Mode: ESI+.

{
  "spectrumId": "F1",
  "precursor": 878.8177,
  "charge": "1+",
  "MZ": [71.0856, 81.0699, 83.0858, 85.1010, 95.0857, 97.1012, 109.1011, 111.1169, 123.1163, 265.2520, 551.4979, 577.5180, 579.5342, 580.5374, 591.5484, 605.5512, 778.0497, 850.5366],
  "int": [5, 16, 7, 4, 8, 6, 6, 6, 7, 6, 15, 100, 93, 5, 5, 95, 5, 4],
  "annotation": ["C5H11+", "C6H9+", "C6H11+", "C6H13+", "C7H11+", "C7H13+", "C8H13+", "C8H15+", "C9H15+", "C18H33O+", "", "C37H69O4+", "C37H71O4+", "", "", "C39H73O4+", "", ""]
}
Lipid: TG 52:1 (C55H104O6, [M+NH4]+).

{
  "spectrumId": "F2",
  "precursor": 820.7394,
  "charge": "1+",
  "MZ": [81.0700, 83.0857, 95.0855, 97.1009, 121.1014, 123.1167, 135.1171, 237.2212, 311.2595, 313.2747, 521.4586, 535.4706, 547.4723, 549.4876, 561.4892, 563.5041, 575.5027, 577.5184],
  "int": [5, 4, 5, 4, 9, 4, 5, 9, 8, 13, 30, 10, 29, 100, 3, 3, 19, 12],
  "annotation": ["C6H9+", "C6H11+", "C7H11+", "C7H13+", "C9H13+", "C9H15+", "C10H15+", "C16H29O+", "", "C19H37O3+", "", "C34H63O4+", "C35H63O4+", "C35H65O4+", "", "", "C37H67O4+", "C37H69O4+"]
}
triacylglycerol; TG 48:2; C51H94O6; [M+NH4]+.

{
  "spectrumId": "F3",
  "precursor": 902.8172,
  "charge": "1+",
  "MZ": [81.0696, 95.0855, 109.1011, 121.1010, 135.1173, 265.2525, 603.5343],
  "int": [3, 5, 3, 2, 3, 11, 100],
  "annotation": ["", "C7H11+", "", "", "", "C18H33O+", "C39H71O4+"]
}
Level 3: TG 54:3 | C57H104O6 | [M+NH4]+.

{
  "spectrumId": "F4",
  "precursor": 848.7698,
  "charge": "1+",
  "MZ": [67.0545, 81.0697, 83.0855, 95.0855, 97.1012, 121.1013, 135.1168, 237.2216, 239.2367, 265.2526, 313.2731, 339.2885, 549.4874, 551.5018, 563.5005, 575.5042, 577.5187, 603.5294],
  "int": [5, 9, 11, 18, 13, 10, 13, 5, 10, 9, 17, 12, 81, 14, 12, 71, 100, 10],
  "annotation": ["C5H7+", "C6H9+", "C6H11+", "C7H11+", "C7H13+", "C9H13+", "C10H15+", "C16H29O+", "C16H31O+", "C18H33O+", "C19H37O3+", "C21H39O3+", "C35H65O4+", "C35H67O4+", "", "C37H67O4+", "C37H69O4+", ""]
}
triacylglycerol; TG 50:2; C53H98O6; [M+NH4]+.

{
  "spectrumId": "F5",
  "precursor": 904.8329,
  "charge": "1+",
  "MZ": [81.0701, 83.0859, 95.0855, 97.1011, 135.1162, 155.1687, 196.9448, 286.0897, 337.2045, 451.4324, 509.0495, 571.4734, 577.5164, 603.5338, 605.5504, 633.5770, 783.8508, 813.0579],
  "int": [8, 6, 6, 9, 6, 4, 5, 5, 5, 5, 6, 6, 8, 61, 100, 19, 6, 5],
  "annotation": ["C6H9+", "C6H11+", "C7H11+", "C7H13+", "C10H15+", "", "", "", "", "", "", "", "", "C39H71O4+", "C39H73O4+", "", "", ""]
}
[M+NH4]+ of TG 54:2, C57H106O6 (rule-based lipid annotation).

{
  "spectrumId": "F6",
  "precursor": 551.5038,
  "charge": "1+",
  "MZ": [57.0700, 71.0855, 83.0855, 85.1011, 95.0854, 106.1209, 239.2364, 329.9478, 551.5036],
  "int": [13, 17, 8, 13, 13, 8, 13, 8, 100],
  "annotation": ["C4H9+", "C5H11+", "C6H11+", "C6H13+", "C7H11+", "", "C16H31O+", "", "precursor"]
}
Ion formula C35H67O4+; adduct and structure open. Likely class: Glycerolipids.

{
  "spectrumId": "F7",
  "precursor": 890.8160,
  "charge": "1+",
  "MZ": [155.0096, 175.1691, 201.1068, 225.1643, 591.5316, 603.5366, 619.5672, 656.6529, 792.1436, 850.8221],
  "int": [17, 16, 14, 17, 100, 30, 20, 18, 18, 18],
  "annotation": ["", "C10H23O2+", "", "C17H21+", "", "C39H71O4+", "C40H75O4+", "", "", ""]
}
triacylglycerol; TG 53:2; C56H104O6; [M+NH4]+.

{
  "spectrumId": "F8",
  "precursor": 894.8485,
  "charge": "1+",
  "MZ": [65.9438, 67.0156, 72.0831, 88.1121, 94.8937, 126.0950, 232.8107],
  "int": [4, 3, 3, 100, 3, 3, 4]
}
Ion formula C56H112NO6+; adduct and structure open.

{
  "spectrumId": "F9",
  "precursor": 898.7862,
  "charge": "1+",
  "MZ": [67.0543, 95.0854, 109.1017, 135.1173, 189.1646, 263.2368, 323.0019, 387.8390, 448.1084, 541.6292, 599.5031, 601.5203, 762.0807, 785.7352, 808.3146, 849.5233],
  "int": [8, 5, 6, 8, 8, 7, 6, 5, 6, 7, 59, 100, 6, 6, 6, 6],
  "annotation": ["C5H7+", "C7H11+", "C8H13+", "C10H15+", "C14H21+", "C18H31O+", "", "", "", "", "C39H67O4+", "C39H69O4+", "", "", "", ""]
}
Level 3: TG 54:5 | C57H100O6 | [M+NH4]+.

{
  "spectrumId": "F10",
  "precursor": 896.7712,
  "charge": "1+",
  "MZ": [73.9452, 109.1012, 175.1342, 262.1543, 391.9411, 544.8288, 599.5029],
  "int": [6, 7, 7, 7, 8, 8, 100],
  "annotation": ["", "C8H13+", "", "", "", "", "C39H67O4+"]
}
[M+NH4]+ of TG 54:6, C57H98O6 (rule-based lipid annotation).

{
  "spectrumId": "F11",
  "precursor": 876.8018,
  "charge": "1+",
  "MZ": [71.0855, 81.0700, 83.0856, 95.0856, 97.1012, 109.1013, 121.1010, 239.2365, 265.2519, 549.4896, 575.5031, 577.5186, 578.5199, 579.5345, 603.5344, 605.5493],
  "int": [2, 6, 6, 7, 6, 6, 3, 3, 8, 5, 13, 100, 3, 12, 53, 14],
  "annotation": ["", "C6H9+", "C6H11+", "C7H11+", "C7H13+", "C8H13+", "", "", "C18H33O+", "C35H65O4+", "C37H67O4+", "C37H69O4+", "", "C37H71O4+", "C39H71O4+", "C39H73O4+"]
}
Level 3: TG 52:2 | C55H102O6 | [M+NH4]+.

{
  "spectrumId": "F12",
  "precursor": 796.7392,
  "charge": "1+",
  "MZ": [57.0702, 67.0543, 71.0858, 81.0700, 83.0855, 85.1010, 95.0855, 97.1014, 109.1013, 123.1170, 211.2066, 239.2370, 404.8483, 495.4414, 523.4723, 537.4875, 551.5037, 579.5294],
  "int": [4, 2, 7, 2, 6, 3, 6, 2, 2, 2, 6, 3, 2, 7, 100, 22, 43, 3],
  "annotation": ["", "", "C5H11+", "", "C6H11+", "", "C7H11+", "", "", "", "C14H27O+", "", "", "C31H59O4+", "C33H63O4+", "C34H65O4+", "C35H67O4+", ""]
}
Level 3: TG 46:0 | C49H94O6 | [M+NH4]+.

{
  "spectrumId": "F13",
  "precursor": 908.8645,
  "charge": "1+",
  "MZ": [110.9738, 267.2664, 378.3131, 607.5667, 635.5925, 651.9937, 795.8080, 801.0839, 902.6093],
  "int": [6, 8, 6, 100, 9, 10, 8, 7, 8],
  "annotation": ["", "", "", "C39H75O4+", "", "", "", "", ""]
}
[M+NH4]+ of TG 54:0, C57H110O6 (rule-based lipid annotation).

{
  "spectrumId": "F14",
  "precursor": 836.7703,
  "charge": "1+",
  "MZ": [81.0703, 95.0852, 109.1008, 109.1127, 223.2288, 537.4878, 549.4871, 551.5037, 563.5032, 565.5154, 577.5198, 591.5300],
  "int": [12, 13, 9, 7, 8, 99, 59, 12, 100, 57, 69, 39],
  "annotation": ["C6H9+", "C7H11+", "C8H13+", "", "", "C34H65O4+", "C35H65O4+", "C35H67O4+", "C36H67O4+", "", "C37H69O4+", ""]
}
Level 3: TG 49:1 | C52H98O6 | [M+NH4]+. Only the total of carbons and double bonds is known.

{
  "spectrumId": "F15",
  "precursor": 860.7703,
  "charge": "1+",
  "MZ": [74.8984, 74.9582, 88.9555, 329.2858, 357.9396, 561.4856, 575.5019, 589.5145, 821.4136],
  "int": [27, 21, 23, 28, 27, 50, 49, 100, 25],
  "annotation": ["", "", "", "", "", "", "C37H67O4+", "", ""]
}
[M+NH4]+ of TG 51:3, C54H98O6 (rule-based lipid annotation).

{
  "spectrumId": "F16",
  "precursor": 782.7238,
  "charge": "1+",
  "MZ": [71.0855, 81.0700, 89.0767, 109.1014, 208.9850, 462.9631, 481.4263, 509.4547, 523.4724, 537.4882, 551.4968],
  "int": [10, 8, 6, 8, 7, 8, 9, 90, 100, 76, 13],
  "annotation": ["C5H11+", "C6H9+", "", "C8H13+", "", "", "C30H57O4+", "", "C33H63O4+", "C34H65O4+", ""]
}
Level 3: TG 45:0 | C48H92O6 | [M+NH4]+. Only the total of carbons and double bonds is known.

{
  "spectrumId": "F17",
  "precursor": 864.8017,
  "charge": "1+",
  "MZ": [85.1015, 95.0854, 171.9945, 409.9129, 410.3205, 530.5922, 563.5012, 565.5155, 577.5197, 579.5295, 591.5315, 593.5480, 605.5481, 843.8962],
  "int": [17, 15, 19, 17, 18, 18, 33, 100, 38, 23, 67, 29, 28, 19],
  "annotation": ["C6H13+", "C7H11+", "", "", "", "", "", "", "C37H69O4+", "", "", "", "", ""]
}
Level 3: TG 51:1 | C54H102O6 | [M+NH4]+.

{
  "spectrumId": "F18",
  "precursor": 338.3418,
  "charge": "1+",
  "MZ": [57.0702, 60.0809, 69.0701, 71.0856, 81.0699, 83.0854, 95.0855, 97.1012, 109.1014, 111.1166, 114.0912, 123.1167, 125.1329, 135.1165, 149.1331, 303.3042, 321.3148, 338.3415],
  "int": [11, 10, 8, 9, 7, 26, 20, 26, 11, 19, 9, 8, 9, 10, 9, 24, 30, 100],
  "annotation": ["C4H9+", "C3H10N+", "C5H9+", "C5H11+", "C6H9+", "C6H11+", "C7H11+", "C7H13+", "C8H13+", "C8H15+", "C6H12NO+", "C9H15+", "C9H17+", "C10H15+", "C11H17+", "C22H39+ (loss of H2O + NH3)", "C22H41O+ (loss of NH3)", "precursor"]
}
[M+H]+ of FA 22:1 amide, C22H43NO.

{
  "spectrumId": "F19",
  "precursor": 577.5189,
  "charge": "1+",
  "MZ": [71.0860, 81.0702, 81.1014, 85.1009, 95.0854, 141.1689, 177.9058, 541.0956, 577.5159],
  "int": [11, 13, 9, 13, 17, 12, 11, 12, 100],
  "annotation": ["C5H11+", "C6H9+", "", "C6H13+", "C7H11+", "", "", "", "precursor"]
}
Ion formula C37H69O4+; adduct and structure open. Likely class: Glycerolipids.

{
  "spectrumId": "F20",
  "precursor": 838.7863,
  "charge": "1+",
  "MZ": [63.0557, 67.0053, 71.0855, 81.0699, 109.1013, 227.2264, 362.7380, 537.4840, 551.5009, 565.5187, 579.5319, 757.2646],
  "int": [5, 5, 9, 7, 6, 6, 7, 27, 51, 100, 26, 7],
  "annotation": ["", "", "C5H11+", "C6H9+", "C8H13+", "", "", "", "", "C36H69O4+", "", ""]
}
[M+NH4]+ of TG 49:0, C52H100O6 (rule-based lipid annotation). Sum composition; the individual chains are not resolved.

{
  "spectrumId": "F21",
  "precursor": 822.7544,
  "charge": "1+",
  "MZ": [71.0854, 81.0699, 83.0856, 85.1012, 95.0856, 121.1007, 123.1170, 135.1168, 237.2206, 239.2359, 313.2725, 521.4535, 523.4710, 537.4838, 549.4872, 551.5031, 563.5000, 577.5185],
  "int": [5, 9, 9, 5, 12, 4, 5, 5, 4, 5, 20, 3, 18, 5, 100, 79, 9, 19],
  "annotation": ["C5H11+", "C6H9+", "C6H11+", "C6H13+", "C7H11+", "", "C9H15+", "C10H15+", "C16H29O+", "", "", "", "C33H63O4+", "", "C35H65O4+", "C35H67O4+", "", "C37H69O4+"]
}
triacylglycerol; TG 48:1; C51H96O6; [M+NH4]+.

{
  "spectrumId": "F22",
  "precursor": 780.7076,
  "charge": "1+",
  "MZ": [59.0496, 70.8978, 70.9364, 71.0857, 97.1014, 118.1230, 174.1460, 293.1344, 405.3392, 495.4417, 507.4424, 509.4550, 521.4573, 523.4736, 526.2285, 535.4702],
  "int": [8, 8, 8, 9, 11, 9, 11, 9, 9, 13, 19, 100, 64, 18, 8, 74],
  "annotation": ["C3H7O+", "", "", "C5H11+", "C7H13+", "C6H16NO+", "", "", "", "C31H59O4+", "C32H59O4+", "C32H61O4+", "C33H61O4+", "C33H63O4+", "", ""]
}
[M+NH4]+ of TG 45:1, C48H90O6 (rule-based lipid annotation). Only the total of carbons and double bonds is known.

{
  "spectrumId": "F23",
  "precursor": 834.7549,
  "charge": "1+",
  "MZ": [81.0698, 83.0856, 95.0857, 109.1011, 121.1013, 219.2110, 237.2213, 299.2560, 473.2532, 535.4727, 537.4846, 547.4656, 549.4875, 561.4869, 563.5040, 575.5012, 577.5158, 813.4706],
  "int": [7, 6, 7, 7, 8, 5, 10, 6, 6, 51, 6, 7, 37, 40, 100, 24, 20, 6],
  "annotation": ["C6H9+", "C6H11+", "C7H11+", "C8H13+", "C9H13+", "C16H27+", "C16H29O+", "", "", "C34H63O4+", "", "", "C35H65O4+", "C36H65O4+", "C36H67O4+", "", "", ""]
}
[M+NH4]+ of TG 49:2, C52H96O6 (rule-based lipid annotation). Only the total of carbons and double bonds is known.

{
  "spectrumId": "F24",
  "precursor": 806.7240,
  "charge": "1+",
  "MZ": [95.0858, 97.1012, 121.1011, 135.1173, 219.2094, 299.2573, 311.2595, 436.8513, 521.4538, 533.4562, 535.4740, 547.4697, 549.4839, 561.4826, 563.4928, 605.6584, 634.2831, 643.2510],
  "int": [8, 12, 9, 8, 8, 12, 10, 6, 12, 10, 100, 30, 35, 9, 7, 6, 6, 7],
  "annotation": ["C7H11+", "C7H13+", "C9H13+", "C10H15+", "", "C18H35O3+", "", "", "", "C34H61O4+", "", "", "", "", "", "C42H85O+", "", ""]
}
Lipid: TG 47:2 (C50H92O6, [M+NH4]+).

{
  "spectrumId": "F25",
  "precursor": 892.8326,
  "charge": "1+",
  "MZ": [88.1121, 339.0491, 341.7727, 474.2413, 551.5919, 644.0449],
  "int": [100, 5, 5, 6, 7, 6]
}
Ion formula C56H110NO6+; adduct and structure open.

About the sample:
Species: Homo sapiens
Acquired on: Thermo Q Exactive Orbitrap
Study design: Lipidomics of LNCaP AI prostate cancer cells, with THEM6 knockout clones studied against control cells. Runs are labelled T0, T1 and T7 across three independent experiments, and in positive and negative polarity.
Sample: method: positive polarity, reversed-phase C18; extract: butanol-methanol (1:1); material: LNCaP AI cells; chromatography: Reversed phase; Acquity CSH C18 (100 x 2.1mm, 1.7um)
Study: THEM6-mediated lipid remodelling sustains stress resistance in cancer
